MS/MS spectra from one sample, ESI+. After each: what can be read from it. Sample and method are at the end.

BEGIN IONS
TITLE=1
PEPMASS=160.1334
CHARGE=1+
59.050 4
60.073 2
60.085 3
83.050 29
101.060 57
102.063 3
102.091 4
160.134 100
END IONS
Ion formula C8H18NO2+; adduct and structure open. Retention time: 0.3 min.
Annotated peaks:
- 59.050 C3H7O+
- 83.050 C5H7O+ (loss of C3H11NO)
- 101.060 C5H9O2+ (loss of C3H9N)
- 102.091 C5H12NO+ (loss of C3H6O)
- 160.134 C8H18NO2+ (precursor)

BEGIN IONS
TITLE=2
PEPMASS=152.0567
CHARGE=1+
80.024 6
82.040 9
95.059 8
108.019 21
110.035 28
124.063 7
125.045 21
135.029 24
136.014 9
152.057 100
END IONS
Ion formula C5H6N5O+; adduct and structure open. Retention time: 0.4 min.
Annotated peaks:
- 80.024 C3H2N3+ (loss of C2H4N2O)
- 82.040 C3H4N3+ (loss of C2H2N2O)
- 108.019 C4H2N3O+ (loss of CH4N2)
- 110.035 C4H4N3O+ (loss of CH2N2)
- 125.045 C4H5N4O+ (loss of HCN)
- 135.029 C5H3N4O+ (loss of NH3)
- 152.057 C5H6N5O+ (precursor)

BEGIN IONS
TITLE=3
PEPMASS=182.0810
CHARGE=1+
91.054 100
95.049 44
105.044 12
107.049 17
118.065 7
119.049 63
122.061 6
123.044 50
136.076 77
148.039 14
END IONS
C9H11NO3, seen as [M+H]+. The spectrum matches Tyrosine, NC(Cc1ccc(O)cc1)C(=O)O (MSI level 2). Retention time: 0.4 min.
Annotated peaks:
- 91.054 C7H7+ benzyl/tropylium
- 95.049 C6H7O+ (piece *c1ccc(O)cc1)
- 107.049 C7H7O+ hydroxybenzyl
- 118.065 C8H8N+ (loss of CH2O2 + H2O)
- 119.049 C8H7O+ (loss of CH5NO2)
- 123.044 C7H7O2+ (loss of C2H5NO)
- 136.076 C8H10NO+ tyrosine immonium

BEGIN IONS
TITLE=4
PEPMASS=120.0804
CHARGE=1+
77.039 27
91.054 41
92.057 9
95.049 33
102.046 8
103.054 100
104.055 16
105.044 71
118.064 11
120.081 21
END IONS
Ion formula C8H10N+; adduct and structure open. Retention time: 0.5 min.
Annotated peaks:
- 77.039 C6H5+ (loss of C2H5N)
- 91.054 C7H7+ (loss of CH3N)
- 103.054 C8H7+ (loss of NH3)
- 120.081 C8H10N+ (precursor)

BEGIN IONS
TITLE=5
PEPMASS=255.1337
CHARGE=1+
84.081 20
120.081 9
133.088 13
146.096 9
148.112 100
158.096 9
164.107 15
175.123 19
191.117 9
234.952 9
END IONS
Ion formula C12H19N2O4+; adduct and structure open. Another ion of the same compound would help confirm this. Retention time: 0.6 min.
Annotated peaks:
- 84.081 C5H10N+
- 120.081 C8H10N+
- 133.088 C6H13O3+
- 146.096 C10H12N+
- 148.112 C10H14N+
- 158.096 C11H12N+ (loss of CH7NO4)
- 164.107 C10H14NO+ (loss of C2H5NO3)
- 175.123 C11H15N2+ (loss of CH4O4)
- 191.117 C11H15N2O+ (loss of CH2O2 + H2O)

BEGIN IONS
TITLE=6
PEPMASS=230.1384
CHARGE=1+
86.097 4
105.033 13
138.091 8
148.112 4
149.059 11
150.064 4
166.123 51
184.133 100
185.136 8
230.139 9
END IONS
C11H20NO4+; most likely C11H19NO4 as [M+H]+. No structure assigned. Retention time: 0.8 min.
Annotated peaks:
- 86.097 C5H12N+
- 105.033 C7H5O+
- 138.091 C8H12NO+ (loss of C3H8O3)
- 148.112 C10H14N+ (loss of CH6O4)
- 149.059 C9H9O2+ (loss of C2H11NO2)
- 166.123 C10H16NO+ (loss of CH2O2 + H2O)
- 184.133 C10H18NO2+ (loss of CH2O2)
- 230.139 C11H20NO4+ (precursor)

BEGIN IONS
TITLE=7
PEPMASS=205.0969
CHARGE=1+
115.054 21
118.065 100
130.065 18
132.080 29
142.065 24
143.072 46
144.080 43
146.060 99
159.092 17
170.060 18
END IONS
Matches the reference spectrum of Tryptophan. Formula C11H12N2O2, ion [M+H]+, structure NC(Cc1c[nH]c2ccccc12)C(=O)O. Retention time: 0.8 min.
Annotated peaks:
- 115.054 C9H7+ (loss of C2H6N2O2)
- 118.065 C8H8N+ (piece *c1c[nH]c2ccccc12)
- 130.065 C9H8N+ indolylmethyl (quinolinium)
- 132.080 C9H10N+ (piece *Cc1c[nH]c2ccccc12)
- 142.065 C10H8N+ (loss of CH5NO2)
- 144.080 C10H10N+ (loss of CH3NO2)
- 146.060 C9H8NO+ (loss of C2H5NO)
- 159.092 C10H11N2+ tryptophan immonium
- 170.060 C11H8NO+ (loss of H2O + NH3)

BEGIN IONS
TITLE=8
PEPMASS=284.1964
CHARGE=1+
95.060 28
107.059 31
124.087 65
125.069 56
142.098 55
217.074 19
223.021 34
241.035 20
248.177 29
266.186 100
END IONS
Ion formula probably C14H26N3O3+. Retention time: 0.9 min.
Annotated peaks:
- 95.060 C5H7N2+
- 107.059 C6H7N2+
- 124.087 C6H10N3+
- 125.069 C6H9N2O+
- 142.098 C6H12N3O+
- 248.177 C14H22N3O+ (loss of 2 H2O)
- 266.186 C14H24N3O2+ (loss of H2O)

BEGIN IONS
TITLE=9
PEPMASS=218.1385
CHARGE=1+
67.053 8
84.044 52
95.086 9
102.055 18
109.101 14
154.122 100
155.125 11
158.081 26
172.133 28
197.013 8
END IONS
Ion formula C10H20NO4+; adduct and structure open. Retention time: 1.0 min.
Annotated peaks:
- 67.053 C5H7+
- 84.044 C4H6NO+
- 95.086 C7H11+
- 102.055 C4H8NO2+
- 109.101 C8H13+
- 154.122 C9H16NO+ (loss of CH2O2 + H2O)
- 158.081 C7H12NO3+ (loss of C3H8O)
- 172.133 C9H18NO2+ (loss of CH2O2)

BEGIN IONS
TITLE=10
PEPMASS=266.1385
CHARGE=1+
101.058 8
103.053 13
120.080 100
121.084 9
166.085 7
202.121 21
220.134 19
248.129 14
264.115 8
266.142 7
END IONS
Ion formula C14H20NO4+; adduct and structure open. Retention time: 1.2 min.
Annotated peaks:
- 103.053 C8H7+
- 120.080 C8H10N+
- 166.085 C9H12NO2+
- 202.121 C13H16NO+ (loss of CH2O2 + H2O)
- 220.134 C13H18NO2+ (loss of CH2O2)
- 248.129 C14H18NO3+ (loss of H2O)
- 266.142 C14H20NO4+ (precursor)

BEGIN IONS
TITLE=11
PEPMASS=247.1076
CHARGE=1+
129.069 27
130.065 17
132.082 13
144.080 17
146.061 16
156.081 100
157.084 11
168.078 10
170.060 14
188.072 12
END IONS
C13H15N2O3+; most likely C13H14N2O3 as [M+H]+. No structure assigned. Retention time: 1.4 min.
Annotated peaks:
- 129.069 C10H9+
- 130.065 C9H8N+
- 132.082 C9H10N+
- 144.080 C10H10N+
- 146.061 C9H8NO+
- 156.081 C11H10N+ (loss of C2H5NO3)
- 170.060 C11H8NO+ (loss of C2H7NO2)
- 188.072 C11H10NO2+ (loss of C2H5NO)
Structure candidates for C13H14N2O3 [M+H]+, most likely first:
- O=C(O)C1Cc2c([nH]c3ccccc23)C(CO)N1: 38%
- 3-(2-acetyl-1H-indol-3-yl)-2-aminopropanoic acid, CC(=O)c1[nH]c2ccccc2c1CC(N)C(=O)O: 4%
- 3-(3-acetylindol-3-yl)-2-aminopropanoic acid, CC(=O)C1(CC(N)C(=O)O)C=Nc2ccccc21: 3%
- something else: 55%

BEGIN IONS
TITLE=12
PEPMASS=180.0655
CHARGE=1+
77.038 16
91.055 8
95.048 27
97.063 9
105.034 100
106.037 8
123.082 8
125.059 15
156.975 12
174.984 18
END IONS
Ion formula C9H10NO3+; adduct and structure open. Retention time: 1.5 min.
Annotated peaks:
- 77.038 C6H5+
- 91.055 C7H7+ (loss of C2H3NO3)
- 95.048 C6H7O+ (loss of C3H3NO2)
- 105.034 C7H5O+ (loss of C2H5NO2)
- 125.059 C7H9O2+ (loss of C2HNO)

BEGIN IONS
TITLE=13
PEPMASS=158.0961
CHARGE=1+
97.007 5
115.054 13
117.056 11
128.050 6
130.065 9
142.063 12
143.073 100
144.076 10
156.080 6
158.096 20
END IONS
Ion formula C11H12N+; adduct and structure open. May be an in-source fragment. Retention time: 1.8 min.
Annotated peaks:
- 115.054 C9H7+ (loss of C2H5N)
- 128.050 C9H6N+ (loss of C2H6)
- 130.065 C9H8N+ (loss of C2H4)
- 158.096 C11H12N+ (precursor)

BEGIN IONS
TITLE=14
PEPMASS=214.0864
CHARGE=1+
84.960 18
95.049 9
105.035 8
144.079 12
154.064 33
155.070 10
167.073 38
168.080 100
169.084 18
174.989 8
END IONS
C13H12NO2+; most likely C13H11NO2 as [M+H]+. No structure assigned. Retention time: 1.8 min.
Annotated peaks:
- 95.049 C6H7O+
- 105.035 C7H5O+
- 154.064 C11H8N+ (loss of C2H4O2)
- 168.080 C12H10N+ (loss of CH2O2)

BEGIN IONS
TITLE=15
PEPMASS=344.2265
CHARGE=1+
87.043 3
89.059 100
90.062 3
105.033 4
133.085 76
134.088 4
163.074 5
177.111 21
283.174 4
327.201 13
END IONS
Best structure, with high confidence: heptaethylene glycol, OCCOCCOCCOCCOCCOCCOCCO (C14H30O8, [M+NH4]+). Retention time: 2.6 min.
Annotated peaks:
- 89.059 C4H9O2+ (piece *CCOCCO)
- 105.033 C7H5O+
- 133.085 C6H13O3+ (piece *CCOCCOCCO)
- 163.074 C10H11O2+
- 177.111 C8H17O4+ (piece *CCOCCOCCOCCO)
- 283.174 C12H27O7+ (piece *OCCOCCOCCOCCOCCOCCO)
- 327.201 C14H31O8+ (loss of NH3)
Structure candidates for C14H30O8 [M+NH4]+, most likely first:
- heptaethylene glycol, OCCOCCOCCOCCOCCOCCOCCO: 95%
- something else: 5%

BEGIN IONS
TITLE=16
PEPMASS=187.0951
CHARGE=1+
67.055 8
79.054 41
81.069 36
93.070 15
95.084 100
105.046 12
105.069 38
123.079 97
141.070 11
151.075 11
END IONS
C9H15O4+; most likely C9H14O4 as [M+H]+. No structure assigned. Retention time: 2.6 min.
Annotated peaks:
- 67.055 C5H7+
- 79.054 C6H7+
- 81.069 C6H9+
- 93.070 C7H9+ (loss of C2H6O4)
- 95.084 C7H11+ (loss of C2H4O4)
- 105.069 C8H9+ (loss of CH6O4)
- 123.079 C8H11O+ (loss of CH2O2 + H2O)
- 151.075 C9H11O2+ (loss of 2 H2O)

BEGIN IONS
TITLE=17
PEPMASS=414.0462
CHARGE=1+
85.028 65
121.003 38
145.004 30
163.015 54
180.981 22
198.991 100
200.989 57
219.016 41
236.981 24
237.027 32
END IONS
Ion formula C12H23Cl3NO8+; adduct and structure open. Likely class: Organooxygen compounds. Retention time: 2.6 min.
Annotated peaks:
- 85.028 C4H5O2+
- 145.004 C6H6ClO2+
- 163.015 C6H8ClO3+
- 180.981 C6H7Cl2O2+
- 198.991 C6H9Cl2O3+
- 200.989 C9H7Cl2O+

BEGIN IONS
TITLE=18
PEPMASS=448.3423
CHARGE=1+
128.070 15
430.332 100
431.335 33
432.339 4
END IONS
Ion formula C27H46NO4+; adduct and structure open. Retention time: 4.1 min.
Annotated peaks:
- 128.070 C6H10NO2+
- 430.332 C27H44NO3+ (loss of H2O)

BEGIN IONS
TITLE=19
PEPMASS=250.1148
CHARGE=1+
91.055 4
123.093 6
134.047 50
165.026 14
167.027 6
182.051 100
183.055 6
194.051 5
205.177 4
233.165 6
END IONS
C11H16N5S+; most likely C11H15N5S as [M+H]+. No structure assigned. Retention time: 4.4 min.
Annotated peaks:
- 123.093 C7H11N2+
- 134.047 C5H4N5+
- 182.051 C6H8N5S+ (loss of C5H8)
- 194.051 C7H8N5S+ (loss of C4H8)
Structure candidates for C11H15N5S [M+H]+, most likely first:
- N-(3-methylbut-2-enyl)-2-methylsulfanyl-7H-purin-6-amine, CSc1nc(NCC=C(C)C)c2[nH]cnc2n1: 34%
- something else: 66%

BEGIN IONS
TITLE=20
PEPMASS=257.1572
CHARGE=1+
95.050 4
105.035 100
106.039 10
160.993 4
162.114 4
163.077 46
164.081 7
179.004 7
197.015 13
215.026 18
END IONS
Ion formula C17H21O2+; adduct and structure open. Retention time: 4.6 min.
Annotated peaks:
- 105.035 C7H5O+
- 163.077 C10H11O2+ (loss of C7H10)

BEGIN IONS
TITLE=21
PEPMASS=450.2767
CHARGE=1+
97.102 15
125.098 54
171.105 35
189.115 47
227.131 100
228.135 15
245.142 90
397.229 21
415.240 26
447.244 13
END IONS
Ion formula C21H40NO9+; adduct and structure open. Retention time: 4.8 min.
Annotated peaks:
- 97.102 C7H13+
- 125.098 C8H13O+

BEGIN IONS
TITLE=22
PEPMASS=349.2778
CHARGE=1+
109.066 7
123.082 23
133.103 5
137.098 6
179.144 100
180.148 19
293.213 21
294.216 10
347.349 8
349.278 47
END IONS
C22H37O3+; most likely C22H36O3 as [M+H]+. No structure assigned. Retention time: 8.1 min.
Annotated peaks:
- 109.066 C7H9O+
- 123.082 C8H11O+
- 133.103 C10H13+
- 137.098 C9H13O+
- 179.144 C12H19O+
- 293.213 C18H29O3+ (loss of C4H8)
- 349.278 C22H37O3+ (precursor)
Structure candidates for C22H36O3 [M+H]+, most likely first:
- 12,15-Epoxy-13,14-dimethyleicosa-10,12,14-trienoic acid, CCCCCc1oc(C=CCCCCCCCCC(=O)O)c(C)c1C: 50%
- 10-(4-octylfuran-3-yl)dec-8-enoic acid, CCCCCCCCc1cocc1CC=CCCCCCCC(=O)O: 4%
- something else: 46%

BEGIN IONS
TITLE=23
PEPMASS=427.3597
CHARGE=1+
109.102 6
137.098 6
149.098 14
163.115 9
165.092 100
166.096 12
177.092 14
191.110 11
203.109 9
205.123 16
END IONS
Ion formula C29H47O2+; adduct and structure open. Retention time: 8.2 min.
Annotated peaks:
- 109.102 C8H13+
- 137.098 C9H13O+
- 149.098 C10H13O+
- 165.092 C10H13O2+
- 177.092 C11H13O2+
- 203.109 C13H15O2+
- 205.123 C13H17O2+
Structure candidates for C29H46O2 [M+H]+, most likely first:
- CC(C)=CCCC(C)=CCCC(C)CCCC1(C)CCc2c(C)c(O)c(C)c(C)c2O1: 48%
- something else: 52%

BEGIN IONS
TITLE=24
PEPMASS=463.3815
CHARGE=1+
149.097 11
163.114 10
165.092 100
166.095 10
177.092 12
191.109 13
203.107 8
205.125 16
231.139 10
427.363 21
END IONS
C29H51O4+; most likely C29H50O4 as [M+H]+. No structure assigned. Retention time: 8.3 min.
Annotated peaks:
- 149.097 C10H13O+
- 163.114 C11H15O+
- 165.092 C10H13O2+
- 177.092 C11H13O2+
- 191.109 C12H15O2+
- 203.107 C13H15O2+
- 205.125 C13H17O2+
- 231.139 C15H19O2+
- 427.363 C29H47O2+ (loss of 2 H2O)
Structure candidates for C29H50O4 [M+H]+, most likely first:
- Cc1c(C)c2c(c(C)c1O)CCC(C)(CCCC(C)CCCC(C)(O)CCCC(C)(C)O)O2: 22%
- Cc1c(C)c2c(c(C)c1O)CCC(C)(CCCC(C)CC(O)CC(C)CCCC(C)(C)O)O2: 5%
- CC1=C(C)C(=O)C(CCC(C)(O)CCCC(C)CCCC(C)CCCC(C)CO)=C(C)C1=O: 4%
- something else: 69%

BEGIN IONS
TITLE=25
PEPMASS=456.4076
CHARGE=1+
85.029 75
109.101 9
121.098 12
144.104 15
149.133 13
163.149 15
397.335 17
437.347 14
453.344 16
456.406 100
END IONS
Fragments are those of a acylcarnitine. Mass fits CAR 20:0, C27H53NO4, as [M+H]+. Retention time: 8.4 min.
Annotated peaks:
- 85.029 C4H5O2+
- 109.101 C8H13+
- 144.104 C7H14NO2+
- 149.133 C11H17+
- 163.149 C12H19+
- 397.335 C24H45O4+ (loss of C3H9N)
- 456.406 C27H54NO4+ (precursor)

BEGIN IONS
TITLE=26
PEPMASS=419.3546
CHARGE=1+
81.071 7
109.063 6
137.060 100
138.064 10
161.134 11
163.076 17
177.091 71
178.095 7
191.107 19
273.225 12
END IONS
C27H47O3+; most likely C27H46O3 as [M+H]+. No structure assigned. Retention time: 8.4 min.
Annotated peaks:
- 81.071 C6H9+
- 109.063 C7H9O+
- 137.060 C8H9O2+
- 161.134 C12H17+
- 163.076 C10H11O2+
- 177.091 C11H13O2+
- 191.107 C12H15O2+
- 273.225 C19H29O+
Structure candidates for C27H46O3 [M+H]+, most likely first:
- Cc1cc(O)cc2c1OC(C)(CCCC(C)CCCC(C)CCCC(C)CO)CC2: 49%
- something else: 51%

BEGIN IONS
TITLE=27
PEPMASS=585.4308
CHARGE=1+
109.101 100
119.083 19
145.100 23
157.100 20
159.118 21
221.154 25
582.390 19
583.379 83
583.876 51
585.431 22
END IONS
Ion formula C40H57O3+; adduct and structure open. Retention time: 8.6 min.
Annotated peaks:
- 109.101 C8H13+
- 145.100 C11H13+
- 159.118 C12H15+
- 221.154 C14H21O2+
- 585.431 C40H57O3+ (precursor)
Structure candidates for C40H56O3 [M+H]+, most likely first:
- Antheraxanthin, CC(C=CC=C(C)C=CC1=C(C)CC(O)CC1(C)C)=CC=CC=C(C)C=CC=C(C)C=CC12OC1(C)CC(O)CC2(C)C: 15%
- Lutein 5,6-epoxide, CC(C=CC=C(C)C=CC1C(C)=CC(O)CC1(C)C)=CC=CC=C(C)C=CC=C(C)C=CC12OC1(C)CC(O)CC2(C)C: 6%
- something else: 79%

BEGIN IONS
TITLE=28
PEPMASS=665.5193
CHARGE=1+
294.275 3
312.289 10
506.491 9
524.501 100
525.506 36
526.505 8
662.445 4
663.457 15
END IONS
C35H74N2O7P+; most likely C35H73N2O7P as [M+H]+. No structure assigned. Retention time: 8.9 min.
Annotated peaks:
- 312.289 C19H38NO2+
- 524.501 C33H66NO3+

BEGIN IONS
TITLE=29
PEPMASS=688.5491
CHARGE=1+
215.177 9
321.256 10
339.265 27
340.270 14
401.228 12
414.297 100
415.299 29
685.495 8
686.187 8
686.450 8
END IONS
Ion formula C42H74NO6+; adduct and structure open. Retention time: 10.6 min.
Annotated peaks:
- 321.256 C24H33+
- 339.265 C24H35O+

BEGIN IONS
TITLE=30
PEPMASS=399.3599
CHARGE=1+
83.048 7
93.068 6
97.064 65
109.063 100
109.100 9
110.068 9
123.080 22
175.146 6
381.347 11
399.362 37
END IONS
C28H47O+; most likely C28H46O as [M+H]+. No structure assigned. Retention time: 10.6 min.
Annotated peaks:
- 83.048 C5H7O+
- 97.064 C6H9O+
- 109.063 C7H9O+
- 109.100 C8H13+
- 123.080 C8H11O+
- 175.146 C13H19+
- 399.362 C28H47O+ (precursor)
Structure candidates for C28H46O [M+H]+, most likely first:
- campest-4-en-3-one, CC(C)C(C)CCC(C)C1CCC2C3CCC4=CC(=O)CCC4(C)C3CCC12C: 48%
- CCC(C)CCCC(C)C1CCC2C3CCC4=CC(=O)CCC4(C)C3CCC12C: 10%
- CCC(CCCC1CCC2C3CCC4=CC(=O)CCC4(C)C3CCC12C)C(C)C: 4%
- CC(C)CCCC(C)C1CCC2C3C(C)CC4=CC(=O)CCC4(C)C3CCC12C: 4%
- CC(C)CCCC(C)C1CCC2C3CC(C)C4=CC(=O)CCC4(C)C3CCC12C: 4%
- something else: 30%

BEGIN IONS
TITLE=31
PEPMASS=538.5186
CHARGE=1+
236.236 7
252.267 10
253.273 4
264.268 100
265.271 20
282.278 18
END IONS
ceramide; Cer 18:1;O2/16:0; C34H67NO3; [M+H]+. Retention time: 10.8 min.
Annotated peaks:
- 236.236 C16H30N+
- 252.267 C17H34N+
- 264.268 C18H34N+
- 282.278 C18H36NO+

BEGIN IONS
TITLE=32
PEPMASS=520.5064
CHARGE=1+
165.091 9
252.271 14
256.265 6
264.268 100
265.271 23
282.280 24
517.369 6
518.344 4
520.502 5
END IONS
Lipid Cer 18:1;O2/16:0 (C34H67NO3, [M+H-H2O]+), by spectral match. Double-bond positions are not determined. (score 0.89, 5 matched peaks). Retention time: 10.9 min.
Annotated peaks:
- 252.271 C17H34N+
- 256.265 C16H34NO+
- 264.268 C18H34N+
- 282.280 C18H36NO+

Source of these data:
Organism or sample type: Homo sapiens
Mass spectrometer: impact
Sample metadata: clinical group: type 1 diabetes; method: C18 reverse phase, positive ESI, Bruker Maxis Impact; extract: methanol-water (1:1); material: feces
Project: SEED Grants - - Fecal
